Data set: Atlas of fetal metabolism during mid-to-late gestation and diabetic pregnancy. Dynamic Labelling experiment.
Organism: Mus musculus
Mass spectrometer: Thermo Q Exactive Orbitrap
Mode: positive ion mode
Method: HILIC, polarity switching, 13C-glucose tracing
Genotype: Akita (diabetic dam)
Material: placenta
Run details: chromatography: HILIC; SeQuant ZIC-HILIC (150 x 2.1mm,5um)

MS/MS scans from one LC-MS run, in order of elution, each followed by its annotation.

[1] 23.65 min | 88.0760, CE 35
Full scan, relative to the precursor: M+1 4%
strong (>30%): 88.076 [precursor]
medium (5-30%): 70.066 [C4H8N+]
weak (<5%): 68.050
What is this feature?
C4H10NO+; most likely C4H9NO as [M+H]+. No structure assigned. (p = 0.97).
Structure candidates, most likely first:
- 0.09 2-(1-Aziridinyl)ethanol, OCCN1CC1 as [M+H]+
- 0.06 Morpholine, C1COCCN1 as [M+H]+
- 0.05 Diethanolamine, OCCNCCO as [M+H-H2O]+
- 0.04 pyrrolidin-3-ol, OC1CCNC1 as [M+H]+
- 0.76 not listed

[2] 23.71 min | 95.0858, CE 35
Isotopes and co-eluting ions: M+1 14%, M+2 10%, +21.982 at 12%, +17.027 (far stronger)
strong (>30%): 67.055 [C5H7+] 95.086 [precursor]
medium (5-30%): 55.055 [C4H7+] 68.050 93.070
weak (<5%): 65.039 [C5H5+]
What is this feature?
Ion formula C7H11+; adduct and structure open. (p = 0.99)

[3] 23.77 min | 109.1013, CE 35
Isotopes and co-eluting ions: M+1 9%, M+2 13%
strong (>30%): 67.055 [C5H7+] 81.070 [C6H9+] 109.102 [precursor]
medium (5-30%): 56.005
What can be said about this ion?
Ion formula C8H13+; adduct and structure open. (p = 0.98).
Structure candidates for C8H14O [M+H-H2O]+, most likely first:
- 0.13 sulcatone, CC(=O)CCC=C(C)C
- 0.87 not listed

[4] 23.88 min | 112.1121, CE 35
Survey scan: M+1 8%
strong (>30%): 95.086 [C7H11+] 112.112 [precursor]
medium (5-30%): 67.055 [C5H7+]
weak (<5%): 93.070 95.061 97.089
What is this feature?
Ion formula C7H14N+; adduct and structure open. (p = 1.00)

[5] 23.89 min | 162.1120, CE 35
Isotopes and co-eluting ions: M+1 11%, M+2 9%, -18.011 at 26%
strong (>30%): 103.040 [C4H7O3+] 162.112 [precursor]
medium (5-30%): 57.088 60.081 [C3H10N+] 83.088 84.877 86.083 92.998
What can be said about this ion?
Ion formula C7H16NO3+; adduct and structure open. (p = 0.98)

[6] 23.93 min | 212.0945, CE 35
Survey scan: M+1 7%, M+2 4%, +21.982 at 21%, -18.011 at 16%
strong (>30%): 212.095 [precursor]
medium (5-30%): 90.092 [C4H12NO+] 123.011 [C3H7O3S+]
weak (<5%): 58.066 [C3H8N+] 72.081 [C4H10N+] 141.021 [C3H9O4S+] 164.037 [C5H10NO3S+] 168.069 [C5H14NO3S+]
Best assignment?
Ion formula C7H18NO4S+; adduct and structure open. (p = 1.00)

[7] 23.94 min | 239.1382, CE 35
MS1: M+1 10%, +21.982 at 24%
strong (>30%): 193.133 [C11H17N2O+]
medium (5-30%): 56.050 [C3H6N+] 89.060 91.055 [C7H7+] 164.107 [C10H14NO+] 165.139 [C10H17N2+] 166.123 [C10H16NO+] 176.107 [C11H14NO+] 212.128 [C11H18NO3+] 221.129 [C12H17N2O2+] 239.139 [precursor]
weak (<5%): 75.038
Identity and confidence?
Ion formula C12H19N2O3+; adduct and structure open. Likely class: Carboxylic acids and derivatives. (p = 0.98).
Structure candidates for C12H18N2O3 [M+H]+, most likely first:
- 0.04 O=C(O)C1C2CNCC(C2)C2CCCC(=O)N21
- 0.04 2-amino-6-(2-formyl-5-methylpyrrol-1-yl)hexanoic acid, Cc1ccc(C=O)n1CCCCC(N)C(=O)O (in silico)
- 0.03 O=C(O)C1CC2(CN1)CC1(CCCC1)NC2=O
- 0.89 not listed

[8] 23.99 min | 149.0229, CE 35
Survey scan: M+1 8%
strong (>30%): 149.023 [precursor]
medium (5-30%): 121.028 [C7H5O2+]
weak (<5%): 65.039 [C5H5+] 87.060 93.070
Which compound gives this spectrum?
Ion formula C8H5O3+; adduct and structure open. (p = 0.98)

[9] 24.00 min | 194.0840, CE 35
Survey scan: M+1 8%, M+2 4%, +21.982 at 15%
strong (>30%): 72.081 [C4H10N+] 123.011 [C3H7O3S+] 194.084 [precursor]
medium (5-30%): 71.074 148.113 164.038 [C5H10NO3S+]
weak (<5%): 64.917 118.005
Which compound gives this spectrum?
Tentative composition C7H16NO3S+. (p = 0.77)

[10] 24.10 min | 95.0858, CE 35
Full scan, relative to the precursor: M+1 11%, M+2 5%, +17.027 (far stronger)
strong (>30%): 67.055 [C5H7+] 95.086 [precursor]
medium (5-30%): 68.050 93.070
weak (<5%): 55.055 [C4H7+] 91.054
What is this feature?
Ion formula C7H11+; adduct and structure open. (p = 0.99)

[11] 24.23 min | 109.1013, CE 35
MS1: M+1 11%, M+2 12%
strong (>30%): 67.055 [C5H7+] 81.070 [C6H9+] 109.101 [precursor]
Identity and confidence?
Ion formula C8H13+; adduct and structure open. (p = 1.00)

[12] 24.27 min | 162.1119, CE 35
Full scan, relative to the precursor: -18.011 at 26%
strong (>30%): 162.112 [precursor]
medium (5-30%): 60.081 [C3H10N+] 103.039 [C4H7O3+] 133.077
Which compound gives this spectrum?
Ion formula C7H16NO3+; adduct and structure open. (p = 1.00)

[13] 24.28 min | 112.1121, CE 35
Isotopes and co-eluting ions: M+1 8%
strong (>30%): 95.086 [C7H11+] 112.112 [precursor]
medium (5-30%): 67.055 [C5H7+]
weak (<5%): 93.070 97.089
What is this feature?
Ion formula C7H14N+; adduct and structure open. (p = 1.00)

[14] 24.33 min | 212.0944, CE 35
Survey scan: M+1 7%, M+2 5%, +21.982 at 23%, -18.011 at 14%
strong (>30%): 212.095 [precursor]
medium (5-30%): 72.081 [C4H10N+] 90.092 [C4H12NO+] 123.011 [C3H7O3S+] 168.069 [C5H14NO3S+]
weak (<5%): 58.066 [C3H8N+] 141.021 [C3H9O4S+] 164.037 [C5H10NO3S+]
Identity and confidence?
Ion formula C7H18NO4S+; adduct and structure open. (p = 1.00)

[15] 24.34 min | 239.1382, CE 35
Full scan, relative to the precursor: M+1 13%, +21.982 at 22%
strong (>30%): 193.133 [C11H17N2O+]
medium (5-30%): 56.050 [C3H6N+] 91.055 [C7H7+] 165.139 [C10H17N2+] 166.122 [C10H16NO+] 176.107 [C11H14NO+] 179.082 [C9H11N2O2+] 212.129 [C11H18NO3+] 239.140 [precursor]
weak (<5%): 52.959 194.119 199.807
Best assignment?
Ion formula C12H19N2O3+; adduct and structure open. Likely class: Carboxylic acids and derivatives. (p = 0.98).
Structure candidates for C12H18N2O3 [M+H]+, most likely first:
- 0.04 O=C(O)C1C2CNCC(C2)C2CCCC(=O)N21
- 0.04 2-amino-6-(2-formyl-5-methylpyrrol-1-yl)hexanoic acid, Cc1ccc(C=O)n1CCCCC(N)C(=O)O (in silico)
- 0.03 O=C(O)C1CC2(CN1)CC1(CCCC1)NC2=O
- 0.89 not listed

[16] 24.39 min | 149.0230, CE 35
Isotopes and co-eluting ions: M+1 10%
strong (>30%): 149.023 [precursor]
medium (5-30%): 121.028 [C7H5O2+] 121.039
weak (<5%): 62.004 105.034 [C7H5O+]
Which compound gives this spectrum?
Ion formula C8H5O3+; adduct and structure open. (p = 0.98)

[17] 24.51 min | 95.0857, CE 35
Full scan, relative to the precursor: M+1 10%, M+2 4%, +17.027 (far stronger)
strong (>30%): 67.055 [C5H7+] 95.086 [precursor]
medium (5-30%): 55.055 [C4H7+] 68.050 93.070
weak (<5%): 80.063 91.055
What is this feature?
Ion formula C7H11+; adduct and structure open. (p = 1.00)

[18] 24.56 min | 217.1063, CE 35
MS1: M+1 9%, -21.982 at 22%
strong (>30%): 111.044 [C6H7O2+] 155.070 [C8H11O3+] 173.081 [C8H13O4+]
medium (5-30%): 52.004 65.008 97.883 101.059 [C5H9O2+] 129.055 [C6H9O3+] 129.835 217.107 [precursor]
Which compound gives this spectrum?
Ion formula C10H17O5+; adduct and structure open. (p = 0.99)
